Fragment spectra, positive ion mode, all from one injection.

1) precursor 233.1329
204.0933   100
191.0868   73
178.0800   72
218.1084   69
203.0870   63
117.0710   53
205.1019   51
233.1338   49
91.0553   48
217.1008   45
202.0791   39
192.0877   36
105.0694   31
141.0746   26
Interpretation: The ion is C18H17+. Class: Dibenzocycloheptenes. RT 4.7 min.
Peak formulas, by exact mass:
- 91.0553: C7H7+
- 105.0694: C8H9+
- 117.0710: C9H9+
- 191.0868: C15H11+ (C3H6 lost)
- 203.0870: C16H11+ (C2H6 lost)
- 205.1019: C16H13+ (C2H4 lost)
- 217.1008: C17H13+ (CH4 lost)
- 233.1338: C18H17+ precursor

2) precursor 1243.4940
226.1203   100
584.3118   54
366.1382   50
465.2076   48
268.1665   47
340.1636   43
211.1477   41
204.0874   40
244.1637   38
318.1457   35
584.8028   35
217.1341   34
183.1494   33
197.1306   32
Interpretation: No annotation. RT 4.8 min.

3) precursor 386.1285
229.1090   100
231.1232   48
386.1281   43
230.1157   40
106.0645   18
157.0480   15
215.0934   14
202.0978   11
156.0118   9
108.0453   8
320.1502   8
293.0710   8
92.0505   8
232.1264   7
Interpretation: C18H20N5O3S+; most likely C18H19N5O3S as [M+H]+. No structure assigned. Class: Benzene and substituted derivatives. RT 5.6 min.
Structure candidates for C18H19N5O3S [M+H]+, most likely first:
- Nc1ccc(S(=O)(=O)Nc2nc3ccccc3nc2N2CCOCC2)cc1 0.11
- not listed 0.89
Peak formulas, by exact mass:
- 92.0505: C6H6N+
- 106.0645: C7H8N+
- 108.0453: C6H6NO+
- 156.0118: C6H6NO2S+
- 202.0978: C11H12N3O+
- 215.0934: C11H11N4O+
- 229.1090: C12H13N4O+
- 231.1232: C12H15N4O+
- 293.0710: C12H13N4O3S+ (C6H7N lost)
- 320.1502: C18H18N5O+ (H2O2S lost)
- 386.1281: C18H20N5O3S+ precursor

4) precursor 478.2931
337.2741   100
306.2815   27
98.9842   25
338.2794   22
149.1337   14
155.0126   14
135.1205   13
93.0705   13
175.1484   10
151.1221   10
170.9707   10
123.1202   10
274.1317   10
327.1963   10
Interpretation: Lipid: LPE 18:2 (C23H44NO7P, [M+H]+). RT 6.3 min.
Peak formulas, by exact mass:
- 93.0705: C7H9+
- 98.9842: H4O4P+
- 149.1337: C11H17+
- 170.9707: C2H4O7P+
- 175.1484: C13H19+
- 306.2815: C20H36NO+
- 337.2741: C21H37O3+

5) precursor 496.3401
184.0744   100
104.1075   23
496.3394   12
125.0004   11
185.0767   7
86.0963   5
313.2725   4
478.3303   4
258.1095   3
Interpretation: Lipid: LPC 16:0 (C24H50NO7P, [M+H]+). Branching and the place of the chain on the backbone are not determined. RT 6.6 min.
Peak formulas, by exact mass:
- 86.0963: C5H12N+
- 104.1075: C5H14NO+
- 125.0004: C2H6O4P+
- 313.2725: C19H37O3+
- 496.3394: C24H51NO7P+ precursor

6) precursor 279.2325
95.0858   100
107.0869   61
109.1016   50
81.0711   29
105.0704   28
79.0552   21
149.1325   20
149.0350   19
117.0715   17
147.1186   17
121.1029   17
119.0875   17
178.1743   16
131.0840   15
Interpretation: The ion is C18H31O2+. RT 6.7 min.
Peak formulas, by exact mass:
- 79.0552: C6H7+
- 81.0711: C6H9+
- 95.0858: C7H11+
- 105.0704: C8H9+
- 107.0869: C8H11+
- 109.1016: C8H13+
- 117.0715: C9H9+
- 121.1029: C9H13+
- 147.1186: C11H15+
- 149.1325: C11H17+

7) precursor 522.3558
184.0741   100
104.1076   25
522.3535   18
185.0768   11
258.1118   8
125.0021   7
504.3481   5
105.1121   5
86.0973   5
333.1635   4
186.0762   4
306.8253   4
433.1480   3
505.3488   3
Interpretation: LPC 18:1, C26H52NO7P, [M+H]+; lysophosphatidylcholine by its class-specific fragments. Double-bond position and branching are not determined. RT 6.8 min.
Peak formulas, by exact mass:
- 86.0973: C5H12N+
- 104.1076: C5H14NO+
- 184.0741: C5H15NO4P+
- 504.3481: C26H51NO6P+ (H2O lost)
- 522.3535: C26H53NO7P+ precursor

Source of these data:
Sample origin: Homo sapiens
MS platform: maXis
Study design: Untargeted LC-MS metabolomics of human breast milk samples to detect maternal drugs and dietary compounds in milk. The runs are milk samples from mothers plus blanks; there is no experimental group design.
Material: breast milk
Method: RPLC positive mode, maXis impact HD
Data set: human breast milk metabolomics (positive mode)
Tags: breast milk, prenatal, drugs
